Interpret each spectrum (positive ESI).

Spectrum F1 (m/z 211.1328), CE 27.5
dominant (above 20% of base peak) at m/z 55.0551 [C4H7+ loss of C8H12O3] / 67.0550 [C5H7+ loss of C7H12O3] / 79.0549 [C6H7+ loss of C6H12O3] / 81.0342 [C5H5O+ loss of C7H14O2] / 81.0706 [C6H9+ loss of C6H10O3] / 83.0498 [C5H7O+ loss of C7H12O2] / 83.0862 [C6H11+ loss of C6H8O3] / 91.0548 [C7H7+ loss of C5H12O3] / 95.0497 [C6H7O+ loss of C6H12O2] / 105.0702 [C8H9+ loss of C4H10O3] / 119.0859 [C9H11+ loss of C3H8O3] / 193.1224 [C12H17O2+ loss of H2O] / 211.1327 [C12H19O3+ (precursor)].
intermediate (5-20%) at m/z 57.0344 [C3H5O+ loss of C9H14O2] / 69.0706 [C5H9+ loss of C7H10O3] / 93.0704 [C7H9+ loss of C5H10O3] / 95.0861 [C7H11+ loss of C5H8O3] / 107.0859 [C8H11+ loss of C4H8O3] / 109.1014 [C8H13+ loss of C4H6O3] / 111.0808 [C7H11O+ loss of C5H8O2] / 121.1014 [C9H13+ loss of C3H6O3] / 129.0701 [C10H9+ loss of C2H10O3] / 131.0858 [C10H11+ loss of C2H8O3] / 133.1013 [C10H13+ loss of C2H6O3] / 147.1168 [C11H15+ loss of CH2O2 + H2O] / 157.1013 [C12H13+ loss of 3 H2O] / 167.0707 [C9H11O3+ loss of C3H8] / 175.1119 [C12H15O+ loss of 2 H2O].
Annotation: Ion formula C12H19O3+; adduct and structure open. Estimated probability 1.00.
Chance of each structure for C12H18O3 [M+H]+: 2-furan-octanoic acid, O=C(O)CCCCCCCc1ccco1 0.47 | something else 0.53

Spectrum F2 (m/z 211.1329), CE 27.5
dominant (above 20% of base peak) at m/z 67.0550 [C5H7+ loss of C7H12O3] / 69.0707 [C5H9+ (*CC=CCC)] / 81.0705 [C6H9+ loss of C6H10O3] / 91.0548 [C7H7+ loss of C5H12O3] / 93.0704 [C7H9+ loss of C5H10O3] / 95.0497 [C6H7O+ loss of C6H12O2] / 105.0703 [C8H9+ loss of C4H10O3] / 109.0651 [C7H9O+ loss of C5H10O2] / 109.1015 [C8H13+ loss of C4H6O3] / 133.1012 [C10H13+ loss of C2H6O3] / 147.1168 [C11H15+ loss of CH2O2 + H2O] / 151.1118 [C10H15O+ (*C1CCC(=O)C1CC=CCC)] / 167.0705 / 193.1225 [C12H17O2+ loss of H2O] / 211.1323 [C12H19O3+ (precursor)].
intermediate (5-20%) at m/z 55.0551 [C4H7+ (*C=CCC)] / 71.0499 [C4H7O+ loss of C8H12O2] / 79.0549 [C6H7+ loss of C6H12O3] / 83.0497 [C5H7O+ loss of C7H12O2] / 83.0861 [C6H11+ loss of C6H8O3] / 95.0860 [C7H11+ loss of C5H8O3] / 107.0859 [C8H11+ loss of C4H8O3] / 119.0857 [C9H11+ loss of C3H8O3] / 131.0857 [C10H11+ loss of C2H8O3] / 137.0599 [C8H9O2+ loss of C4H10O] / 155.0704 [C8H11O3+ (*CC1C(=O)CCC1CC(=O)O)] / 165.1271 [C11H17O+ loss of CH2O2] / 175.1116 [C12H15O+ loss of 2 H2O].
Annotation: Putatively Jasmonic acid (C12H18O3, [M+H]+): CCC=CCC1C(=O)CCC1CC(=O)O. (Fatty Acyls).

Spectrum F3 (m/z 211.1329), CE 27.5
dominant (above 20% of base peak) at m/z 99.0809 [C6H11O+ loss of C6H8O2] / 167.0706 [C9H11O3+ loss of C3H8].
intermediate (5-20%) at m/z 55.0551 [C4H7+ loss of C8H12O3] / 67.0550 [C5H7+ loss of C7H12O3] / 69.0343 [C4H5O+ loss of C8H14O2] / 69.0707 [C5H9+ loss of C7H10O3] / 79.0550 [C6H7+ loss of C6H12O3] / 81.0342 [C5H5O+ loss of C7H14O2] / 81.0706 [C6H9+ loss of C6H10O3] / 83.0499 [C5H7O+ loss of C7H12O2] / 91.0549 [C7H7+ loss of C5H12O3] / 93.0705 [C7H9+ loss of C5H10O3] / 95.0498 [C6H7O+ loss of C6H12O2] / 95.0861 [C7H11+ loss of C5H8O3] / 97.0290 [C5H5O2+ loss of C7H14O] / 105.0703 [C8H9+ loss of C4H10O3] / 107.0861 [C8H11+ loss of C4H8O3] / 109.0652 [C7H9O+ loss of C5H10O2] / 109.1015 [C8H13+ loss of C4H6O3] / 119.0859 [C9H11+ loss of C3H8O3] / 121.0653 [C8H9O+ loss of C4H10O2] / 121.1015 [C9H13+ loss of C3H6O3] / 133.1014 [C10H13+ loss of C2H6O3] / 137.0598 [C8H9O2+ loss of C4H10O] / 147.1170 [C11H15+ loss of CH2O2 + H2O] / 179.0709 / 193.1228 [C12H17O2+ loss of H2O] / 211.1326 [C12H19O3+ (precursor)].
Annotation: Ion formula C12H19O3+; adduct and structure open. Estimated probability 1.00.

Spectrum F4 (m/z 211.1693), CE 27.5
dominant (above 20% of base peak) at m/z 67.0551 [C5H7+ loss of C8H16O2] / 81.0706 [C6H9+ loss of C7H14O2] / 91.0549 [C7H7+ loss of C6H16O2] / 93.0705 [C7H9+ loss of C6H14O2] / 95.0497 [C6H7O+ loss of C7H16O] / 95.0861 [C7H11+ loss of C6H12O2] / 99.0810 [C6H11O+ loss of C7H12O] / 105.0704 [C8H9+ loss of C5H14O2] / 107.0860 [C8H11+ loss of C5H12O2] / 109.0652 [C7H9O+ loss of C6H14O] / 109.1016 [C8H13+ loss of C5H10O2] / 119.0859 / 133.1014 [C10H13+ loss of C3H10O2] / 135.1170 [C10H15+ loss of C3H8O2] / 137.0962 [C9H13O+ loss of C4H10O] / 151.1119 [C10H15O+ loss of C3H8O] / 167.0706 / 175.1485 [C13H19+ loss of 2 H2O] / 193.1596 [C13H21O+ loss of H2O] / 211.1700 [C13H23O2+ (precursor)].
intermediate (5-20%) at m/z 55.0551 [C4H7+ loss of C9H16O2] / 69.0707 [C5H9+ loss of C8H14O2] / 71.0500 [C4H7O+ loss of C9H16O] / 83.0498 [C5H7O+ loss of C8H16O] / 85.0655 [C5H9O+ loss of C8H14O] / 147.1170 [C11H15+ loss of C2H8O2] / 155.1067 [C9H15O2+ loss of C4H8] / 193.1226.
Annotation: Ion formula C13H23O2+; adduct and structure open. Estimated probability 0.99.

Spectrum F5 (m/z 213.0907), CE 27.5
dominant (above 20% of base peak) at m/z 91.0549 [C7H7+ loss of C7H6O2] / 119.0495 [C8H7O+ loss of C6H6O] / 213.0912 [C14H13O2+ (precursor)].
intermediate (5-20%) at m/z 107.0497 [C7H7O+ loss of C7H6O] / 120.0576 / 152.0622 / 165.0700 [C13H9+ loss of CH4O2] / 167.0859 [C13H11+ loss of CH2O2] / 177.0701 [C14H9+ loss of 2 H2O] / 195.0805 [C14H11O+ loss of H2O].
minor (below 5%) at m/z 56.9657 / 79.0549 / 81.0707 / 86.0973 / 93.0705 / 95.0497 [C6H7O+ loss of C8H6O] / 95.0861 / 98.9758 / 107.0859 / 116.9865 / 134.9967 / 167.0706 / 176.0623.
Annotation: Ion formula C14H13O2+; adduct and structure open. Likely class: Stilbenes. Estimated probability 1.00.

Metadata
Organism listed for the study: Solidago canadensis
Instrument: Q Exactive
Data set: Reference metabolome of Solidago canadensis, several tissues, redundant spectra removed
